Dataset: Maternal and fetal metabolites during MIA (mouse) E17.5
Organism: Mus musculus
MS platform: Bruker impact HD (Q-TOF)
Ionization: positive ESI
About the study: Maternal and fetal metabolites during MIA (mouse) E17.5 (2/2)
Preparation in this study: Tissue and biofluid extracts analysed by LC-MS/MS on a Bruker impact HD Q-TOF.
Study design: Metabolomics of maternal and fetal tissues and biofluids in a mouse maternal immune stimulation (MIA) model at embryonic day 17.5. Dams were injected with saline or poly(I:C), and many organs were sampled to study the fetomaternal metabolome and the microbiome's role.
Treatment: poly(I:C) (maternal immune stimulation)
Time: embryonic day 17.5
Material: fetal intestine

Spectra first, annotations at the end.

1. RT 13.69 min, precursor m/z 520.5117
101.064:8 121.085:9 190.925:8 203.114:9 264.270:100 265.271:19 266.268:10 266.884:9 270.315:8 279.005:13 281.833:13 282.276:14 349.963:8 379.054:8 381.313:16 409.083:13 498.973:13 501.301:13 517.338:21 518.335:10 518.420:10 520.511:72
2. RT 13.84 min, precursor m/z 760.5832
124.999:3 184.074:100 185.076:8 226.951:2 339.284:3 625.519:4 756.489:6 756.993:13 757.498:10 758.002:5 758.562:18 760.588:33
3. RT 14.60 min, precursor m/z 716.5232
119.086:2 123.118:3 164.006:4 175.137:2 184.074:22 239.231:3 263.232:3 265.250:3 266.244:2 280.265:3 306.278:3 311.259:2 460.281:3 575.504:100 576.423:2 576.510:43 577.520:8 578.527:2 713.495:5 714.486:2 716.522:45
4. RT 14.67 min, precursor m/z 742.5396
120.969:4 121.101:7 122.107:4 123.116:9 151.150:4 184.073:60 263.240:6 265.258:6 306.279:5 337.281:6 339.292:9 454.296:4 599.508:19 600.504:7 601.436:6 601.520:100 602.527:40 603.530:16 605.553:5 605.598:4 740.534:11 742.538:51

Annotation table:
1 (520.5117): Fragments are those of a ceramide. Mass fits Cer 18:1;O2/16:0, C34H67NO3, as [M+H-H2O]+.
Peak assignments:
264.270 C18H34N+
270.315 C18H40N+
520.511 C34H66NO2+ precursor
2 (760.5832): Level 3: PC 34:1 | C42H82NO8P | [M+H]+.
Peak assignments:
184.074 C5H15NO4P+
760.588 C42H83NO8P+ precursor
3 (716.5232): Composition C39H75NO8P+; not identified further. Likely class: Glycerophospholipids. Confidence 1.00.
Peak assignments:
184.074 C5H15NO4P+
575.504 C37H67O4+
577.520 C37H69O4+
716.522 C39H75NO8P+ precursor
4 (742.5396): Composition C41H77NO8P+; not identified further. Likely class: Glycerophospholipids.
Peak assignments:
120.969 C2H2O4P+
121.101 C9H13+
184.073 C5H15NO4P+
306.279 C20H36NO+
454.296 C21H45NO7P+
599.508 C39H67O4+
601.520 C39H69O4+
605.553 C39H73O4+
742.538 C41H77NO8P+ precursor
